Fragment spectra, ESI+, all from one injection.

Scan(Title="F1", Energy=30, Pepmass=287.2216, ChargeState="1+", mz=np.array([55.055,69.071,70.074,71.050,111.117,112.121,199.170]), intensity=np.array([2,51,3,2,100,8,2]), ion=["C4H7+","C5H9+","","C4H7O+ (piece *C(=O)C(C)C)","C8H15+","",""])
Assignment: [M+H]+, C16H30O4, CC(C)C(=O)OCC(C)(C)C(OC(=O)C(C)C)C(C)C, 2,2,4-Trimethyl-1,3-pentadienol diisobutyrate [level 2] Regioisomers cannot be ruled out by MS2. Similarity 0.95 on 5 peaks. RT 32.1 min.

Scan(Title="F2", Energy=30, Pepmass=427.3784, ChargeState="1+", mz=np.array([57.071,71.086,78.082,111.118,121.101,139.112,185.119,203.128,351.102]), intensity=np.array([26,21,12,16,21,39,18,100,13]), ion=["C4H9+","C5H11+","","C8H15+","C9H13+","C9H15O+","C10H17O3+","C10H19O4+",""])
Assignment: Ion C26H51O4+, likely [M+H]+ of C26H50O4; structure open. Estimated probability 0.98. RT 32.1 min.
Chance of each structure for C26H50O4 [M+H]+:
30% bis (2ethylhexyl) sebacate, CCCCC(CC)COC(=O)CCCCCCCCC(=O)OCC(CC)CCCC
15% Dioctyl sebacate, CCCCCCCCOC(=O)CCCCCCCCC(=O)OCCCCCCCC
5% bis(6-methylheptyl) decanedioate, CC(C)CCCCCOC(=O)CCCCCCCCC(=O)OCCCCCC(C)C
3% bis(2,2,4-trimethylpentyl) decanedioate, CC(C)CC(C)(C)COC(=O)CCCCCCCCC(=O)OCC(C)(C)CC(C)C
47% not listed

Scan(Title="F3", Energy=30, Pepmass=279.1591, ChargeState="1+", mz=np.array([57.071,118.943,135.946,149.024,150.027,153.956,160.990,167.034,177.992,179.001,191.071,196.004,205.017,209.081,221.048]), intensity=np.array([8,2,10,100,6,6,4,2,4,5,7,2,2,11,3]), ion=["C4H9+","","","C8H5O3+","","","","","","","C11H11O3+ (C5H12O lost)","","","C11H13O4+ (C5H10 lost)",""])
Assignment: Ion C16H23O4+, likely [M+H]+ of C16H22O4; structure open. Estimated probability 1.00. RT 32.1 min.
Chance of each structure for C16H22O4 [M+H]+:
30% Dibutyl phthalate, CCCCOC(=O)c1ccccc1C(=O)OCCCC
9% Diisobutyl phthalate, CC(C)COC(=O)c1ccccc1C(=O)OCC(C)C
61% not listed

Scan(Title="F4", Energy=30, Pepmass=770.5696, ChargeState="1+", mz=np.array([61.017,61.021,86.097,112.840,138.159,184.074,667.129]), intensity=np.array([4,4,6,5,6,100,7]), ion=["","","C5H12N+","","","C5H15NO4P+",""])
Assignment: Ion formula C43H81NO8P+; adduct and structure open. Estimated probability 0.96. RT 32.0 min.

Scan(Title="F5", Energy=30, Pepmass=317.1495, ChargeState="1+", mz=np.array([75.045,93.055,106.066,111.118,125.096,132.044,150.056,191.227,225.103,240.009,269.787]), intensity=np.array([15,11,100,12,21,63,66,10,79,12,11]), ion=["C3H7O2+","C3H9O3+","C7H8N+","C8H15+","C8H13O+","C8H6NO+","C8H8NO2+","","C14H13N2O+ (C3H8O3 lost)","",""])
Assignment: Ion C17H21N2O4+, likely [M+H]+ of C17H20N2O4; structure open. Estimated probability 0.72. RT 31.9 min.
Chance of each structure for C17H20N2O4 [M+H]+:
18% Nc1ccc(Cc2ccc(NC(=O)OCC(O)CO)cc2)cc1 (in silico)
82% not listed

Scan(Title="F6", Energy=30, Pepmass=320.2430, ChargeState="1+", mz=np.array([59.050,69.071,71.049,72.966,79.109,90.977,91.049,102.997,109.102,111.117,112.121,122.925,129.128,149.024,166.141,191.860,199.170,216.954]), intensity=np.array([4,25,2,3,3,5,3,3,4,100,5,11,23,11,3,3,13,3]), ion=["C3H7O+","C5H9+","","","","","","","","C8H15+","","","C8H17O+","","","","C12H23O2+",""])
Assignment: Ion C16H34NO5+, likely [M+NH4]+ of C16H30O5; structure open. Estimated probability 0.94. RT 31.9 min.

Scan(Title="F7", Energy=30, Pepmass=444.4048, ChargeState="1+", mz=np.array([57.071,67.055,69.071,71.086,73.029,73.048,73.066,80.056,81.070,87.045,89.061,102.068,107.070,121.102,124.081,127.847,133.086,139.112,149.118,177.112,185.118,203.128,204.131,222.970,278.269,359.027]), intensity=np.array([13,4,4,18,11,4,5,9,4,10,66,4,5,9,6,4,47,25,10,14,13,100,7,4,4,10]), ion=["C4H9+","","C5H9+","C5H11+","C3H5O2+","","C4H9O+","","","C4H7O2+","","","C4H11O3+","C9H13+","","","","C9H15O+","C7H17O3+","","C10H17O3+","C10H19O4+","","","",""])
Assignment: Ion C26H54NO4+, likely [M+NH4]+ of C26H50O4; structure open. Estimated probability 0.99. RT 32.1 min.
Chance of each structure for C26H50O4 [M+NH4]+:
25% Dioctyl sebacate, CCCCCCCCOC(=O)CCCCCCCCC(=O)OCCCCCCCC
11% bis (2ethylhexyl) sebacate, CCCCC(CC)COC(=O)CCCCCCCCC(=O)OCC(CC)CCCC
7% bis(6-methylheptyl) decanedioate, CC(C)CCCCCOC(=O)CCCCCCCCC(=O)OCCCCCC(C)C
57% not listed

Scan(Title="F8", Energy=30, Pepmass=452.2032, ChargeState="1+", mz=np.array([55.949,57.034,75.045,93.056,132.045,150.055,224.190,269.093,343.131,417.165]), intensity=np.array([8,23,56,100,29,22,13,24,22,14]), ion=["","C3H5O+","C3H7O2+","C3H9O3+","C8H6NO+","C8H8NO2+","","","C18H19N2O5+",""])
Assignment: Ion C21H30N3O8+, likely [M+NH4]+ of C21H26N2O8; structure open. Estimated probability 0.94. RT 32.1 min.
Chance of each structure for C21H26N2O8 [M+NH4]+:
21% O=C(Nc1ccc(Cc2ccc(NC(=O)OCC(O)CO)cc2)cc1)OCC(O)CO (in silico)
6% O=C(Nc1ccc(Cc2ccc(NC(=O)OC(CO)CO)cc2)cc1)OC(CO)CO
73% not listed

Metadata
Study organism: Reticulitermes speratus
Acquired on: Q Exactive
Sample: tissue: Secondary queen midgut content; sex: female; organism: Reticulitermes speratus
